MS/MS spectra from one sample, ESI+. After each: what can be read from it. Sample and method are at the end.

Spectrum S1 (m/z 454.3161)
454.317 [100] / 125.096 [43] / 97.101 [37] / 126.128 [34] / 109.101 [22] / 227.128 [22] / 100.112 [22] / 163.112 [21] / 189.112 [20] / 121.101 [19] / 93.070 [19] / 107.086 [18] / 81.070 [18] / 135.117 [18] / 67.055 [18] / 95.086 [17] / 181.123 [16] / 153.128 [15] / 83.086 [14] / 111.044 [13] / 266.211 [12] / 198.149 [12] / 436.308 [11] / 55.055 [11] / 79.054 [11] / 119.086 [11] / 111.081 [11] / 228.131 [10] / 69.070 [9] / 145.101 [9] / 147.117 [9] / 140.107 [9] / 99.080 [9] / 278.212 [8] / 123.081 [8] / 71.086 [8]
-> Tentative composition C25H44NO6+. Eluted at 338 s.

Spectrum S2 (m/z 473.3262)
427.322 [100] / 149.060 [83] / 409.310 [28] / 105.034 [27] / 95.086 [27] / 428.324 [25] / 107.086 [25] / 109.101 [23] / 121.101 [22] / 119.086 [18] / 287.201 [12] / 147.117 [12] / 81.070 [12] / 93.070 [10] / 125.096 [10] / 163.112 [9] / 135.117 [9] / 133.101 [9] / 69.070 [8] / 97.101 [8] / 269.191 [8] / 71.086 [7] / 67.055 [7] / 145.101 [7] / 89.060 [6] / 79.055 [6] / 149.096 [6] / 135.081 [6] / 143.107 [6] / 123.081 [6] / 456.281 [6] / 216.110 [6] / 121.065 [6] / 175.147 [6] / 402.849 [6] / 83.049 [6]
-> The ion is C29H45O5+. Eluted at 346 s.

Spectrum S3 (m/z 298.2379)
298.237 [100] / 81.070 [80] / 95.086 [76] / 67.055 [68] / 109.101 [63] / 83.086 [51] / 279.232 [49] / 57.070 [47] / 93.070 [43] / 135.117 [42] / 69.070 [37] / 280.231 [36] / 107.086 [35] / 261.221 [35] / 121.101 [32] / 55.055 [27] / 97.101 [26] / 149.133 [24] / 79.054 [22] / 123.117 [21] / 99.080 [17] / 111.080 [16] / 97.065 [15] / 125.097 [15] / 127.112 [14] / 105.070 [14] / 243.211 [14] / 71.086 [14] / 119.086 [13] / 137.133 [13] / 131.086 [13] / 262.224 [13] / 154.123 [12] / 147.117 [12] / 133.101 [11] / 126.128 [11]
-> Tentative composition C17H32NO3+. Eluted at 339 s.

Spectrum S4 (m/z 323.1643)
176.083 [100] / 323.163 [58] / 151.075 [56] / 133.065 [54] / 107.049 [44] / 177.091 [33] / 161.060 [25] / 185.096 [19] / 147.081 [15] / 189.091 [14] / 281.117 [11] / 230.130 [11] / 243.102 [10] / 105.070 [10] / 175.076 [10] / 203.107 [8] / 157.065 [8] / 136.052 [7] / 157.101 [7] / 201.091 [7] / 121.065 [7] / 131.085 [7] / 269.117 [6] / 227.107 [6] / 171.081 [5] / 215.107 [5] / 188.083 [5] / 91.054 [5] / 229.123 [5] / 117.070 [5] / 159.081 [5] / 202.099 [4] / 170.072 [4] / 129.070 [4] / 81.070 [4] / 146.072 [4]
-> Formula only (level 4): ion C21H23O3+; adduct uncertain. Eluted at 339 s.

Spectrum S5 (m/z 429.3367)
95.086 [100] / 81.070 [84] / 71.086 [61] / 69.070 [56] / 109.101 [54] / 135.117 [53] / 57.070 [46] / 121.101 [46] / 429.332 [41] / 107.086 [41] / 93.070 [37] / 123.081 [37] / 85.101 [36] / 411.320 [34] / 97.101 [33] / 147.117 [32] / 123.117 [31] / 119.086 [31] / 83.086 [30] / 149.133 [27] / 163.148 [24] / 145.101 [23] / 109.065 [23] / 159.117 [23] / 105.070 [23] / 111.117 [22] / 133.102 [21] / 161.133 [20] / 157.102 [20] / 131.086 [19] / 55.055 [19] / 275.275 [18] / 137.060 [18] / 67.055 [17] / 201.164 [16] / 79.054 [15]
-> The ion is C28H45O3+. Eluted at 455 s.
Ranked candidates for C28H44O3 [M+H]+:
  Ergosterol peroxide, CC(C)C(C)C=CC(C)C1CCC2C1(C)CCC1C23C=CC2(CC(O)CCC12C)OO3 33%
  something else 67%

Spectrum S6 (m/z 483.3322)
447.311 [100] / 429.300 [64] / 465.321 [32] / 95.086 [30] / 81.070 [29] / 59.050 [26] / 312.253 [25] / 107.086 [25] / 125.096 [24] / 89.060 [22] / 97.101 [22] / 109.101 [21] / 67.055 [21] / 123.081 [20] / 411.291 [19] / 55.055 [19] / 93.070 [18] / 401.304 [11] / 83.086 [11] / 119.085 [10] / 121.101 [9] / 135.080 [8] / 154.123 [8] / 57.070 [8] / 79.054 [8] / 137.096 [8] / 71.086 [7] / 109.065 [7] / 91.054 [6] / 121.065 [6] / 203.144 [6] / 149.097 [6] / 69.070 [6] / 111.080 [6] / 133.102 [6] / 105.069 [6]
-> The ion is C27H47O7+. Eluted at 367 s.

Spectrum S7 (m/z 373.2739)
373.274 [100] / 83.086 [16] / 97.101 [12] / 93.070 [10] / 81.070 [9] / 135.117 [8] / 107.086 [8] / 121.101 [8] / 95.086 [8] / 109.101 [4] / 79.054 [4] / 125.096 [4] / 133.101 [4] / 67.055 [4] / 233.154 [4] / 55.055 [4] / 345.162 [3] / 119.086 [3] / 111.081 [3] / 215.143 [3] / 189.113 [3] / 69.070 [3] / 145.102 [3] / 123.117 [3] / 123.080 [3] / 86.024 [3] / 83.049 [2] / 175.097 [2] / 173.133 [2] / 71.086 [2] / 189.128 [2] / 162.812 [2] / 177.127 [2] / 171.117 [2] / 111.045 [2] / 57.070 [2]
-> The ion is C24H37O3+. Eluted at 343 s.

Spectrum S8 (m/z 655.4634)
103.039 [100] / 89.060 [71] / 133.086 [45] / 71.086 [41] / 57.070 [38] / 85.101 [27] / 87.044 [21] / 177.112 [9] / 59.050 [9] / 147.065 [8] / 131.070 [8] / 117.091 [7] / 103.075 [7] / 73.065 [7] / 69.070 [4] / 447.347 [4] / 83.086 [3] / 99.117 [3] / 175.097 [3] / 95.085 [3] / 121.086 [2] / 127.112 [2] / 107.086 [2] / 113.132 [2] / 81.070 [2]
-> Likely formula C33H66O12 ([M+H]+, ion C33H67O12+). Eluted at 438 s.
Ranked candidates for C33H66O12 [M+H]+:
  CCCCCCCCCCCCCOCCOCCOCCOCCOCCOCCOCCOCCOCCOCC(=O)O 18%
  something else 82%

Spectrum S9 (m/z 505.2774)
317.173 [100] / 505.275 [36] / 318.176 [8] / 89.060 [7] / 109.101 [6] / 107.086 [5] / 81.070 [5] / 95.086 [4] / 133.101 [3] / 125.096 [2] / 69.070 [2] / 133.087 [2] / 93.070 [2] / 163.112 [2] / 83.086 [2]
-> Likely formula C26H42O8 ([M+Na]+, ion C26H42NaO8+). Eluted at 328 s.

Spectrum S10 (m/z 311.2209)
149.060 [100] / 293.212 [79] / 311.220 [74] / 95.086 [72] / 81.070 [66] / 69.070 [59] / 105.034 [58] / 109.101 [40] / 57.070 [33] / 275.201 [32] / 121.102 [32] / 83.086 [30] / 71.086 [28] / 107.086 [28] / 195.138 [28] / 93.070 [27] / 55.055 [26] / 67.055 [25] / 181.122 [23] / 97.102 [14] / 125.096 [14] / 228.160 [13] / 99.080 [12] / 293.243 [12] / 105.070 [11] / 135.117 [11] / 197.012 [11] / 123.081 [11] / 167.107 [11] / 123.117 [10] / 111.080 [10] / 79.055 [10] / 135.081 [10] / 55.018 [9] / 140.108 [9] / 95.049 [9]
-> Level 3: related to FA 18:2;O, with +O -H2 (+13.9793 Da). 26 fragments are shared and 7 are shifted. Likely C18H30O4, observed as [M+H]+. The formula is firmer than the structure. Eluted at 356 s.

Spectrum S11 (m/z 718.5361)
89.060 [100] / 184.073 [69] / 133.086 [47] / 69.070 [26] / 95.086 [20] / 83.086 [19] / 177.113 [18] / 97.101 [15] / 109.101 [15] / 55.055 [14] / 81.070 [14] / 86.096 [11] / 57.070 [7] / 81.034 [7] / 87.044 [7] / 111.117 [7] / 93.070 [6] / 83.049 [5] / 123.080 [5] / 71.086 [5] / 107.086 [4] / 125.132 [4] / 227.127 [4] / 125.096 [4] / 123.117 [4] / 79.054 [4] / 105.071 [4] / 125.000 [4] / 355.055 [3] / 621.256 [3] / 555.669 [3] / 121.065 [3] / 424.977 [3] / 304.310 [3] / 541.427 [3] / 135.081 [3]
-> phosphatidylcholine; PC 31:1; C39H76NO8P; [M+H]+. Eluted at 327 s.

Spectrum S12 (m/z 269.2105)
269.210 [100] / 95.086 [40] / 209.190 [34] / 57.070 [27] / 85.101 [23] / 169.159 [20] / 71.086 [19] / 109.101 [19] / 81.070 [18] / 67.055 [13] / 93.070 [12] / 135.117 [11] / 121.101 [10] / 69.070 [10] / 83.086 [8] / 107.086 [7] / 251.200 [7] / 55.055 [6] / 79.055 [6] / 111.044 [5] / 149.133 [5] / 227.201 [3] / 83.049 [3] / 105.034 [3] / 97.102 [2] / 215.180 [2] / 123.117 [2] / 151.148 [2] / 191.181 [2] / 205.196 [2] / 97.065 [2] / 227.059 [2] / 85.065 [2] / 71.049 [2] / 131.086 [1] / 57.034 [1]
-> The ion is C16H29O3+. Eluted at 361 s.

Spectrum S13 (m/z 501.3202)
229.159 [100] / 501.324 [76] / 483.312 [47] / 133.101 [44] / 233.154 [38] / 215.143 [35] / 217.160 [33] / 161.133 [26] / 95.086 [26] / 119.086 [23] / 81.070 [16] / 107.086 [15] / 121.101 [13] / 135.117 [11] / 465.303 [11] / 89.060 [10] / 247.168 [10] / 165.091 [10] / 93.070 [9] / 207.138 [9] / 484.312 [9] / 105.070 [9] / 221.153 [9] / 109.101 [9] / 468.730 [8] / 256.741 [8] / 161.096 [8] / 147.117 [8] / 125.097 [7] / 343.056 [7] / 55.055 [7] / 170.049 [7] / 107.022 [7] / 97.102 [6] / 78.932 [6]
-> The ion is C30H45O6+. Eluted at 372 s.

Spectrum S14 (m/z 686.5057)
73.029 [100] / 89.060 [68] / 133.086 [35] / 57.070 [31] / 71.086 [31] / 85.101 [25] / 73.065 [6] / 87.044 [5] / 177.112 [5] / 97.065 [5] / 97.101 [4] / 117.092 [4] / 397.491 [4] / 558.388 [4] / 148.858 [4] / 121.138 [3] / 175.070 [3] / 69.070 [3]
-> Likely formula C34H68O12 ([M+NH4]+, ion C34H72NO12+). Class: Carboxylic acids and derivatives. Eluted at 461 s.
Ranked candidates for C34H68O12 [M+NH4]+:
  CCCCCCCCCCCCCOCCOCCOCCOCCOCCOCCOCCOCCOCCOCCC(=O)O 17%
  CCCCCCCCCCCCCOCCOCCOCCOCCOCCOCCOCCOCCOCCOCCOC=O (in silico) 12%
  something else 71%

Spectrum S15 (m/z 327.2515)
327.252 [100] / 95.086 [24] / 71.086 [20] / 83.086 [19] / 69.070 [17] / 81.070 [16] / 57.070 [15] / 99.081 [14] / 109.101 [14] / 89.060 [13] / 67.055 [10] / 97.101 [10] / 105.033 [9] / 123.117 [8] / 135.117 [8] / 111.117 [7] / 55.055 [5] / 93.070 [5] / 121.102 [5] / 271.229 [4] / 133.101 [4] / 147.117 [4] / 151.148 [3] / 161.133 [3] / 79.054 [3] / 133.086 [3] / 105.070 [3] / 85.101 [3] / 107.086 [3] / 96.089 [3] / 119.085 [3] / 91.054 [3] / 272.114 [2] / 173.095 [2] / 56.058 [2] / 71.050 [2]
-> The ion is C19H35O4+. Eluted at 357 s.

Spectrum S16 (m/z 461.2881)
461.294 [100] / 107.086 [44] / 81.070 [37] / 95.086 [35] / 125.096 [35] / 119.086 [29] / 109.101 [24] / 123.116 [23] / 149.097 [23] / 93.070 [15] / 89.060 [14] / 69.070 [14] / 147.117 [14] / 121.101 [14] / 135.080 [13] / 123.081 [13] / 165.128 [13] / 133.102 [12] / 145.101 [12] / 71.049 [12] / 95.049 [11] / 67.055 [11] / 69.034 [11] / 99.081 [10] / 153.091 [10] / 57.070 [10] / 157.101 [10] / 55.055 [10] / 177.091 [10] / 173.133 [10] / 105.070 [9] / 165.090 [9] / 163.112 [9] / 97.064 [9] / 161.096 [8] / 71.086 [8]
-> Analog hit: a known compound | CC(=O)OC1C(O)C(C)(O)C(C=CC(=O)O)C2(C)CCCC(C)(C)C12 | [M+Na]+ | delta +84.0939 | +C6H12. 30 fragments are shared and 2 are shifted. Ion C25H42NaO6+, neutral C25H42O6. The link is tentative. Eluted at 335 s.

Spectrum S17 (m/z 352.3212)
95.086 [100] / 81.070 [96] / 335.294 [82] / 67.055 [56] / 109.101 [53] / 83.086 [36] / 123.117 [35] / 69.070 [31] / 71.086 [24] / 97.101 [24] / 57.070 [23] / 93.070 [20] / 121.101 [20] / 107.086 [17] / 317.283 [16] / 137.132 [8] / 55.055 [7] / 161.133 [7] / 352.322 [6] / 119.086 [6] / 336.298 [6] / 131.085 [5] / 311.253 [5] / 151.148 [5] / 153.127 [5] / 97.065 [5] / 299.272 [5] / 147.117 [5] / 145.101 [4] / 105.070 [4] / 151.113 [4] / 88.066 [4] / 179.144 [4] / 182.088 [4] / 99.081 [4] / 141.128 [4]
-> The ion is C22H42NO2+. Eluted at 453 s.

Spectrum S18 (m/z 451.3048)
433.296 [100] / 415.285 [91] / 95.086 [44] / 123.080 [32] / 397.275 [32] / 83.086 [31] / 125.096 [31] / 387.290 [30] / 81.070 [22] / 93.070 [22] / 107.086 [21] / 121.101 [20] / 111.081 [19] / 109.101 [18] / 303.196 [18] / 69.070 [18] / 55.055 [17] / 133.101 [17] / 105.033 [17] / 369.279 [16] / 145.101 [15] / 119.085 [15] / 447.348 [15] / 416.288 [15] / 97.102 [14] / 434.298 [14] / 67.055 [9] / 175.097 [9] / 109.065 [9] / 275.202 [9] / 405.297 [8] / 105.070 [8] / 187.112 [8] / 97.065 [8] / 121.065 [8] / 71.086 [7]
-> Tentative composition C26H43O6+. Another ion of the same compound would help confirm this. Eluted at 353 s.

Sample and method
Mass spectrometer: Q Exactive
Study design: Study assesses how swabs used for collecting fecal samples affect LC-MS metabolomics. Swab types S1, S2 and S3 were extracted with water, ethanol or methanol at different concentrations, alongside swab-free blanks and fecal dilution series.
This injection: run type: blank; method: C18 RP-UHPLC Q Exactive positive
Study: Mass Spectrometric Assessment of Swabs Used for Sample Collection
Keywords: Swab, metabolomics, GNPS, feces
Repository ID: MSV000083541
